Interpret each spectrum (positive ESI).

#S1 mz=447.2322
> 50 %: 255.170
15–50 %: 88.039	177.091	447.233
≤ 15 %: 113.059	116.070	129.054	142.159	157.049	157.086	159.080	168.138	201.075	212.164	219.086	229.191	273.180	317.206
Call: C20H35N2O9+; most likely C20H34N2O9 as [M+H]+. No structure assigned. Likely class: Carboxylic acids and derivatives. This ion alone may not settle the call. (p = 0.81). Retention time: 210 s.
Peak assignments: 447.233: precursor; 317.206: C15H29N2O5+; 273.180: C13H25N2O4+; 255.170: C13H23N2O3+; 229.191: C12H25N2O2+; 219.086: C9H15O6+; 212.164: C12H22NO2+; 201.075: C9H13O5+; 177.091: C11H13O2+; 168.138: C10H18NO+; 159.080: C11H11O+; 157.086: C8H13O3+; 157.049: C7H9O4+; 142.159: C9H20N+; 129.054: C6H9O3+; 113.059: C6H9O2+; 88.039: C3H6NO2+

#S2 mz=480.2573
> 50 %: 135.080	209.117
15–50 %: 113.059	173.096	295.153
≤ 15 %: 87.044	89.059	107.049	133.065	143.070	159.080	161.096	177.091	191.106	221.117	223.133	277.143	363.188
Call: C25H38NO8+; most likely C25H34O8 as [M+NH4]+. No structure assigned. Likely class: Benzene and substituted derivatives. (p = 0.96). Retention time: 214 s.
Peak assignments: 295.153: C16H23O5+; 277.143: C16H21O4+; 223.133: C13H19O3+; 221.117: C13H17O3+; 209.117: C12H17O3+; 191.106: C12H15O2+; 177.091: C11H13O2+; 173.096: C12H13O+; 161.096: C11H13O+; 159.080: C11H11O+; 143.070: C7H11O3+; 135.080: C9H11O+; 113.059: C6H9O2+; 107.049: C7H7O+; 89.059: C4H9O2+; 87.044: C4H7O2+

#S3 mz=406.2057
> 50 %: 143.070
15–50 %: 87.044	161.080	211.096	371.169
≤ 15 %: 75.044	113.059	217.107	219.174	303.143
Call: C18H32NO9+; most likely C18H28O9 as [M+NH4]+. No structure assigned. (p = 0.96). Retention time: 215 s.
Peak assignments: 371.169: C18H27O8+ (loss of H2O + NH3); 303.143: C14H23O7+; 219.174: C15H23O+; 211.096: C11H15O4+; 161.080: C7H13O4+; 143.070: C7H11O3+; 113.059: C6H9O2+; 87.044: C4H7O2+

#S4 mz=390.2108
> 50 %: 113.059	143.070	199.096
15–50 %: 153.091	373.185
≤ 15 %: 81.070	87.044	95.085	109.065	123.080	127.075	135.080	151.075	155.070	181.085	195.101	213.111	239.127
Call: C18H32NO8+; most likely C18H28O8 as [M+NH4]+. No structure assigned. (p = 0.95). Retention time: 216 s.
Peak assignments: 373.185: C18H29O8+ (loss of NH3); 239.127: C13H19O4+; 213.111: C11H17O4+; 199.096: C10H15O4+; 195.101: C11H15O3+; 155.070: C8H11O3+; 153.091: C9H13O2+; 151.075: C9H11O2+; 143.070: C7H11O3+; 127.075: C7H11O2+; 123.080: C8H11O+; 113.059: C6H9O2+; 109.065: C7H9O+; 95.085: C7H11+; 87.044: C4H7O2+; 81.070: C6H9+

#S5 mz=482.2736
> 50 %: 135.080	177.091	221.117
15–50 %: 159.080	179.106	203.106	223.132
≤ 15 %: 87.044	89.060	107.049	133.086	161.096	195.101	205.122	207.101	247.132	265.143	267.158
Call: C25H40NO8+; most likely C25H36O8 as [M+NH4]+. No structure assigned. (p = 0.99). Retention time: 218 s.
Peak assignments: 267.158: C15H23O4+; 265.143: C15H21O4+; 247.132: C15H19O3+; 223.132: C13H19O3+; 221.117: C13H17O3+; 207.101: C12H15O3+; 203.106: C13H15O2+; 195.101: C11H15O3+; 179.106: C11H15O2+; 177.091: C11H13O2+; 161.096: C11H13O+; 159.080: C11H11O+; 135.080: C9H11O+; 107.049: C7H7O+; 89.060: C4H9O2+; 87.044: C4H7O2+

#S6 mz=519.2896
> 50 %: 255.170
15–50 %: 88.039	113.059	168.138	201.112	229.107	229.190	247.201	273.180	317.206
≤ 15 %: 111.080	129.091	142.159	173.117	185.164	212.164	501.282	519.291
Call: C24H43N2O10+; most likely C24H42N2O10 as [M+H]+. No structure assigned. (p = 0.93). Retention time: 219 s.
Peak assignments: 519.291: precursor; 317.206: C15H29N2O5+; 273.180: C13H25N2O4+; 255.170: C13H23N2O3+; 247.201: C12H27N2O3+; 229.190: C12H25N2O2+; 229.107: C11H17O5+; 212.164: C12H22NO2+; 201.112: C10H17O4+; 185.164: C10H21N2O+; 173.117: C9H17O3+; 168.138: C10H18NO+; 142.159: C9H20N+; 129.091: C7H13O2+; 113.059: C6H9O2+; 111.080: C7H11O+; 88.039: C3H6NO2+

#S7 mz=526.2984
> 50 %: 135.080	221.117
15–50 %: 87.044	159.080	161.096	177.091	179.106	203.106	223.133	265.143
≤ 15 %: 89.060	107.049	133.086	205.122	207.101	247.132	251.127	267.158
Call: C27H44NO9+; most likely C27H40O9 as [M+NH4]+. No structure assigned. (p = 0.99). Retention time: 220 s.
Peak assignments: 267.158: C15H23O4+; 265.143: C15H21O4+; 251.127: C14H19O4+; 247.132: C15H19O3+; 223.133: C13H19O3+; 221.117: C13H17O3+; 207.101: C12H15O3+; 205.122: C13H17O2+; 203.106: C13H15O2+; 179.106: C11H15O2+; 177.091: C11H13O2+; 161.096: C11H13O+; 159.080: C11H11O+; 135.080: C9H11O+; 133.086: C6H13O3+; 107.049: C7H7O+; 89.060: C4H9O2+; 87.044: C4H7O2+

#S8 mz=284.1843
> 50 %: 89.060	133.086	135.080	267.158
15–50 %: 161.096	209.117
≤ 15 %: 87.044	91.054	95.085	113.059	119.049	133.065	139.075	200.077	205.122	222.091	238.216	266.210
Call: C15H26NO4+; most likely C15H22O4 as [M+NH4]+. No structure assigned. (p = 0.79). Retention time: 226 s.
Peak assignments: 267.158: C15H23O4+ (loss of NH3); 209.117: C12H17O3+ (loss of C3H9NO); 205.122: C13H17O2+ (loss of C2H9NO2); 139.075: C8H11O2+; 135.080: C9H11O+; 133.065: C9H9O+; 119.049: C8H7O+; 95.085: C7H11+; 87.044: C4H7O2+

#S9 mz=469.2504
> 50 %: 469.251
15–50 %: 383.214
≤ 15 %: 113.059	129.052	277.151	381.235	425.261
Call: C21H38N2NaO8+; most likely C21H38N2O8 as [M+Na]+. No structure assigned. Likely class: Carboxylic acids and derivatives. (p = 0.92). Retention time: 227 s.
Peak assignments: 469.251: precursor; 425.261: C20H38N2NaO6+ (loss of CO2); 383.214: C17H32N2NaO6+ (loss of C4H6O2); 381.235: C18H34N2NaO5+ (loss of C3H4O3); 277.151: C13H22N2NaO3+; 129.052: C4H10NaO3+; 113.059: C6H9O2+

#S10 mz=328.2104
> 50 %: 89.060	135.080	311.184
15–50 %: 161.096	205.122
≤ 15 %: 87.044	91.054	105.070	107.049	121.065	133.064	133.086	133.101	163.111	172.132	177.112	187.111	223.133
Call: C17H30NO5+; most likely C17H26O5 as [M+NH4]+. No structure assigned. (p = 0.75). Retention time: 228 s.
Peak assignments: 311.184: C17H27O5+ (loss of NH3); 161.096: C11H13O+; 135.080: C9H11O+; 133.101: C10H13+; 133.064: C9H9O+; 121.065: C8H9O+; 107.049: C7H7O+; 105.070: C8H9+; 87.044: C4H7O2+

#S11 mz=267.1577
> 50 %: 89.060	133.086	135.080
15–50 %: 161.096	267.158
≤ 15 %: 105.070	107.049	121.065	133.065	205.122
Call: Ion formula C15H23O4+; adduct and structure open. (p = 1.00) Co-elutes with S8, which gives this ion as a fragment: possibly formed in the source. Retention time: 230 s.
Peak assignments: 267.158: precursor; 205.122: C13H17O2+ (loss of C2H6O2); 161.096: C11H13O+; 135.080: C9H11O+; 133.065: C9H9O+; 107.049: C7H7O+; 105.070: C8H9+

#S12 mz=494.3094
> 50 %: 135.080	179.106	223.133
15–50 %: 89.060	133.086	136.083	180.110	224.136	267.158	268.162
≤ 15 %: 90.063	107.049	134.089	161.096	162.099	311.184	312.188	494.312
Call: C27H44NO7+; most likely C27H40O7 as [M+NH4]+. No structure assigned. (p = 0.95). Retention time: 231 s.
Peak assignments: 494.312: precursor; 311.184: C17H27O5+; 267.158: C15H23O4+; 223.133: C13H19O3+; 179.106: C11H15O2+; 161.096: C11H13O+; 135.080: C9H11O+; 107.049: C7H7O+

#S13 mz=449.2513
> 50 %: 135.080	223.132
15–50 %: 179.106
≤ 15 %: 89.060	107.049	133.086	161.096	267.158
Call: C25H37O7+; most likely C25H36O7 as [M+H]+. No structure assigned. Likely class: Benzene and substituted derivatives. (p = 0.98). Retention time: 231 s.
Peak assignments: 267.158: C15H23O4+; 223.132: C13H19O3+; 179.106: C11H15O2+; 161.096: C11H13O+; 135.080: C9H11O+; 107.049: C7H7O+
Chance of each structure for C25H36O7 [M+H]+: CC(C)(c1ccc(OCCOCCO)cc1)c1ccc(OCCOCCOCCO)cc1 (in silico) 14%; CC(C)(c1ccc(OCCOCCO)cc1)c1ccc(OCCOCCO)c(CCO)c1 7%; CC(C)(c1ccc(OCCO)cc1)c1ccc(OCCOCCOCCOCCO)cc1 (in silico) 5%; not listed 74%

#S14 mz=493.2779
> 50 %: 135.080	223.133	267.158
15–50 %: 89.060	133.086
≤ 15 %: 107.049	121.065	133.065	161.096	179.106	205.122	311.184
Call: Ion formula C27H41O8+; adduct and structure open. Likely class: Benzene and substituted derivatives. (p = 0.99). Retention time: 233 s.
Peak assignments: 311.184: C17H27O5+; 267.158: C15H23O4+; 223.133: C13H19O3+; 179.106: C11H15O2+; 161.096: C11H13O+; 135.080: C9H11O+; 107.049: C7H7O+

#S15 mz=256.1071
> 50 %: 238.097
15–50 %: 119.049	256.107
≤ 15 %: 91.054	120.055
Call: C14H14N3O2+; most likely C14H13N3O2 as [M+H]+. No structure assigned. Likely class: Azoles. (p = 1.00). Retention time: 234 s.
Peak assignments: 256.107: precursor; 238.097: C14H12N3O+ (loss of H2O); 119.049: C8H7O+; 91.054: C7H7+
Chance of each structure for C14H13N3O2 [M+H]+: 2-(benzotriazol-2-yl)-4-(2-hydroxyethyl)phenol, OCCc1ccc(O)c(-n2nc3ccccc3n2)c1 37%; 2-(benzotriazol-2-yl)-4-(1-hydroxyethyl)phenol, CC(O)c1ccc(O)c(-n2nc3ccccc3n2)c1 6%; 1-[2-(benzotriazol-2-yl)phenyl]ethane-1,1-diol, CC(O)(O)c1ccccc1-n1nc2ccccc2n1 5%; 3-(benzotriazol-2-yl)-4-(2-hydroxyethyl)phenol, OCCc1ccc(O)cc1-n1nc2ccccc2n1 4%; not listed 48%

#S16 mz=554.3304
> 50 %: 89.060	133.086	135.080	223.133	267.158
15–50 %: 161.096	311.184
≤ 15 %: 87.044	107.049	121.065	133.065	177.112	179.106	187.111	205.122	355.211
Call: C29H48NO9+; most likely C29H44O9 as [M+NH4]+. No structure assigned. Likely class: Benzene and substituted derivatives. (p = 0.98). Retention time: 235 s.
Peak assignments: 311.184: C17H27O5+; 267.158: C15H23O4+; 223.133: C13H19O3+; 205.122: C13H17O2+; 179.106: C11H15O2+; 177.112: C8H17O4+; 161.096: C11H13O+; 135.080: C9H11O+; 133.086: C6H13O3+; 133.065: C9H9O+; 121.065: C8H9O+; 89.060: C4H9O2+
Chance of each structure for C29H44O9 [M+NH4]+: CC(C)(c1ccc(OCCOCCOCCO)cc1)c1ccc(OCCOCCOCCOCCO)cc1 (in silico) 16%; CC(C)(c1ccc(OCCOCCOCCO)cc1)c1ccc(OCCOCCOCCO)c(CCO)c1 6%; not listed 78%

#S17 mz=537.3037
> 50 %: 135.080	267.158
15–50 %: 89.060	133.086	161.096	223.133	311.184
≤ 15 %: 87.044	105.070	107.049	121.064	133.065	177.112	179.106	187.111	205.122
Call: Ion formula C29H45O9+; adduct and structure open. Likely class: Benzene and substituted derivatives. (p = 1.00). Retention time: 235 s.
Peak assignments: 311.184: C17H27O5+; 267.158: C15H23O4+; 223.133: C13H19O3+; 205.122: C13H17O2+; 177.112: C8H17O4+; 161.096: C11H13O+; 135.080: C9H11O+; 133.086: C6H13O3+; 133.065: C9H9O+; 89.060: C4H9O2+

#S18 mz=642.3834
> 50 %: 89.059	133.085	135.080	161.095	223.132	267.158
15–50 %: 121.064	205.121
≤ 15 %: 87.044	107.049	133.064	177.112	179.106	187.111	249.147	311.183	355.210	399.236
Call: C33H56NO11+; most likely C33H52O11 as [M+NH4]+. No structure assigned. (p = 0.93). Retention time: 236 s.
Peak assignments: 399.236: C21H35O7+; 355.210: C19H31O6+; 311.183: C17H27O5+; 267.158: C15H23O4+; 249.147: C15H21O3+; 223.132: C13H19O3+; 205.121: C13H17O2+; 187.111: C13H15O+; 179.106: C11H15O2+; 177.112: C8H17O4+; 161.095: C11H13O+; 135.080: C9H11O+; 133.085: C6H13O3+; 133.064: C9H9O+; 121.064: C8H9O+; 107.049: C7H7O+; 89.059: C4H9O2+; 87.044: C4H7O2+
Chance of each structure for C33H52O11 [M+NH4]+: CC(C)(c1ccc(OCCOCCOCCOCCO)cc1)c1ccc(OCCOCCOCCOCCOCCO)cc1 (in silico) 19%; not listed 81%

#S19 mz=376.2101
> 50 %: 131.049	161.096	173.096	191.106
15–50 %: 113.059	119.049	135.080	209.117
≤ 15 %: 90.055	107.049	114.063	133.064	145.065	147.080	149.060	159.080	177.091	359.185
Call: Ion formula C21H30NO5+; adduct and structure open. Likely class: Benzene and substituted derivatives. (p = 0.99). Retention time: 237 s.
Peak assignments: 359.185: C21H27O5+ (loss of NH3); 209.117: C12H17O3+; 191.106: C12H15O2+; 177.091: C11H13O2+; 173.096: C12H13O+; 161.096: C11H13O+; 159.080: C11H11O+; 149.060: C9H9O2+; 147.080: C10H11O+; 145.065: C10H9O+; 135.080: C9H11O+; 133.064: C9H9O+; 131.049: C9H7O+; 119.049: C8H7O+; 113.059: C6H9O2+; 107.049: C7H7O+

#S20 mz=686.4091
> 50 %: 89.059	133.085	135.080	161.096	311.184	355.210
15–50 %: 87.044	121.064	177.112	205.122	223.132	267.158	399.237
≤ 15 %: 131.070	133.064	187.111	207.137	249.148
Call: C35H60NO12+; most likely C35H56O12 as [M+NH4]+. No structure assigned. (p = 0.96). Retention time: 239 s.
Peak assignments: 399.237: C21H35O7+; 355.210: C19H31O6+; 311.184: C17H27O5+; 267.158: C15H23O4+; 249.148: C15H21O3+; 223.132: C13H19O3+; 207.137: C13H19O2+; 205.122: C13H17O2+; 187.111: C13H15O+; 177.112: C8H17O4+; 161.096: C11H13O+; 135.080: C9H11O+; 133.085: C6H13O3+; 133.064: C9H9O+; 131.070: C6H11O3+; 121.064: C8H9O+; 89.059: C4H9O2+; 87.044: C4H7O2+
Chance of each structure for C35H56O12 [M+NH4]+: CC(C)(c1ccc(OCCOCCOCCOCCOCCO)cc1)c1ccc(OCCOCCOCCOCCOCCO)cc1 18%; CC(C)(c1ccc(OCCOCCOCCOCCO)cc1)c1ccc(OCCOCCOCCOCCOCCOCCO)cc1 (in silico) 7%; not listed 75%

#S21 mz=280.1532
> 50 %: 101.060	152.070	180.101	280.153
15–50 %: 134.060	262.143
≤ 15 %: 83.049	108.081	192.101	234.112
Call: Ion formula C15H22NO4+; adduct and structure open. Likely class: Benzene and substituted derivatives. (p = 0.99). Retention time: 242 s.
Peak assignments: 280.153: precursor; 262.143: C15H20NO3+ (loss of H2O); 234.112: C13H16NO3+ (loss of C2H6O); 180.101: C10H14NO2+; 152.070: C8H10NO2+; 134.060: C8H8NO+; 108.081: C7H10N+; 101.060: C5H9O2+

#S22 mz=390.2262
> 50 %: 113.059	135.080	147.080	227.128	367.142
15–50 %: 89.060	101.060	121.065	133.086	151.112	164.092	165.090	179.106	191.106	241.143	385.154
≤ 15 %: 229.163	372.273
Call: C22H32NO5+; most likely C22H28O5 as [M+NH4]+. No structure assigned. (p = 0.91). Retention time: 251 s.
Peak assignments: 241.143: C13H21O4+; 227.128: C12H19O4+; 191.106: C12H15O2+; 179.106: C11H15O2+; 165.090: C10H13O2+; 164.092: C6H14NO4+; 151.112: C10H15O+; 147.080: C10H11O+; 135.080: C9H11O+; 121.065: C8H9O+; 113.059: C6H9O2+; 101.060: C5H9O2+

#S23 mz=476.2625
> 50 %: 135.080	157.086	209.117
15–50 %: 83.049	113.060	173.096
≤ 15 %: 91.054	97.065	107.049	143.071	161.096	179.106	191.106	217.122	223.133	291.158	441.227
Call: C26H38NO7+; most likely C26H34O7 as [M+NH4]+. No structure assigned. Likely class: Benzene and substituted derivatives. (p = 0.99). Retention time: 253 s.
Peak assignments: 441.227: C26H33O6+ (loss of H2O + NH3); 291.158: C17H23O4+; 217.122: C14H17O2+; 209.117: C12H17O3+; 191.106: C12H15O2+; 179.106: C11H15O2+; 173.096: C12H13O+; 161.096: C11H13O+; 157.086: C8H13O3+; 143.071: C7H11O3+; 135.080: C9H11O+; 113.060: C6H9O2+; 107.049: C7H7O+; 97.065: C6H9O+; 91.054: C7H7+; 83.049: C5H7O+

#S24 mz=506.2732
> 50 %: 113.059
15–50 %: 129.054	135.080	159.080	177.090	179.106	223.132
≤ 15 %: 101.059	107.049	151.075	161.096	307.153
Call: C27H40NO8+; most likely C27H36O8 as [M+NH4]+. No structure assigned. (p = 0.95). Retention time: 270 s.
Peak assignments: 223.132: C13H19O3+; 179.106: C11H15O2+; 177.090: C11H13O2+; 161.096: C11H13O+; 159.080: C11H11O+; 151.075: C9H11O2+; 135.080: C9H11O+; 129.054: C6H9O3+; 113.059: C6H9O2+

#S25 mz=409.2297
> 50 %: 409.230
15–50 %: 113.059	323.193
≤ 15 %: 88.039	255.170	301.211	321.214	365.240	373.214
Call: C19H34N2NaO6+; most likely C19H34N2O6 as [M+Na]+. No structure assigned. Likely class: Carboxylic acids and derivatives. (p = 0.95). Retention time: 272 s.
Peak assignments: 409.230: precursor; 365.240: C18H34N2NaO4+ (loss of CO2); 323.193: C15H28N2NaO4+ (loss of C4H6O2); 321.214: C16H30N2NaO3+ (loss of C3H4O3); 301.211: C15H29N2O4+; 113.059: C6H9O2+

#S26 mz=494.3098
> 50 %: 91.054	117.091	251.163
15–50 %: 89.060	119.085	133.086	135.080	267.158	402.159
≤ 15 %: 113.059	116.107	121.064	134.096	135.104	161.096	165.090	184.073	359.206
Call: C27H44NO7+; most likely C27H40O7 as [M+NH4]+. No structure assigned. Likely class: Benzene and substituted derivatives. (p = 0.99). Retention time: 278 s.
Peak assignments: 359.206: C18H31O7+; 267.158: C15H23O4+; 251.163: C15H23O3+; 161.096: C11H13O+; 135.080: C9H11O+; 119.085: C9H11+; 117.091: C6H13O2+; 113.059: C6H9O2+; 91.054: C7H7+

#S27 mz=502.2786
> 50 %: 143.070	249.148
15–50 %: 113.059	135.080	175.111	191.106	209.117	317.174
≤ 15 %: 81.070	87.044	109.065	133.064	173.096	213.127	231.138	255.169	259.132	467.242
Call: C28H40NO7+; most likely C28H36O7 as [M+NH4]+. No structure assigned. Likely class: Benzene and substituted derivatives. (p = 0.99). Retention time: 278 s.
Peak assignments: 467.242: C28H35O6+ (loss of H2O + NH3); 317.174: C19H25O4+; 259.132: C16H19O3+; 249.148: C15H21O3+; 231.138: C15H19O2+; 213.127: C15H17O+; 209.117: C12H17O3+; 191.106: C12H15O2+; 175.111: C12H15O+; 173.096: C12H13O+; 143.070: C7H11O3+; 135.080: C9H11O+; 133.064: C9H9O+; 113.059: C6H9O2+; 109.065: C7H9O+

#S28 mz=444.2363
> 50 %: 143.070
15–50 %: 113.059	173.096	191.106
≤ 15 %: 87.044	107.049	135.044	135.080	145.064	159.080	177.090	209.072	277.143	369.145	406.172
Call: C25H34NO6+; most likely C25H30O6 as [M+NH4]+. No structure assigned. Likely class: Benzene and substituted derivatives. (p = 0.99). Retention time: 281 s.
Peak assignments: 277.143: C16H21O4+; 191.106: C12H15O2+; 177.090: C11H13O2+; 173.096: C12H13O+; 159.080: C11H11O+; 143.070: C7H11O3+; 135.080: C9H11O+; 135.044: C8H7O2+; 113.059: C6H9O2+; 87.044: C4H7O2+
Chance of each structure for C25H30O6 [M+NH4]+: C=C(C)C(=O)OCC(O)COc1ccc(C(C)(C)c2ccc(OCC3CO3)cc2)cc1 49%; not listed 51%

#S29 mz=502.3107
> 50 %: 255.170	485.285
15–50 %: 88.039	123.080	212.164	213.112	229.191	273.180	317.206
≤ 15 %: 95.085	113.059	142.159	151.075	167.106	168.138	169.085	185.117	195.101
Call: Ion formula C24H44N3O8+; adduct and structure open. (p = 0.94). Retention time: 282 s.
Peak assignments: 485.285: C24H41N2O8+ (loss of NH3); 317.206: C15H29N2O5+; 273.180: C13H25N2O4+; 255.170: C13H23N2O3+; 229.191: C12H25N2O2+; 213.112: C11H17O4+; 212.164: C12H22NO2+; 195.101: C11H15O3+; 169.085: C9H13O3+; 167.106: C10H15O2+; 151.075: C9H11O2+; 142.159: C9H20N+; 123.080: C8H11O+; 113.059: C6H9O2+; 95.085: C7H11+; 88.039: C3H6NO2+

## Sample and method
Species: Homo sapiens
Instrument: Q Exactive
Study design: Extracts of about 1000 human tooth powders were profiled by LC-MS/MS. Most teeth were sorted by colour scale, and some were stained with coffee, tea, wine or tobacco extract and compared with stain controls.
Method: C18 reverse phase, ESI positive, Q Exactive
Material: tooth powder
Extract: methanol-water (1:1)
Clinical group: no disease reported
Project: phase2 1000 teeth
MassIVE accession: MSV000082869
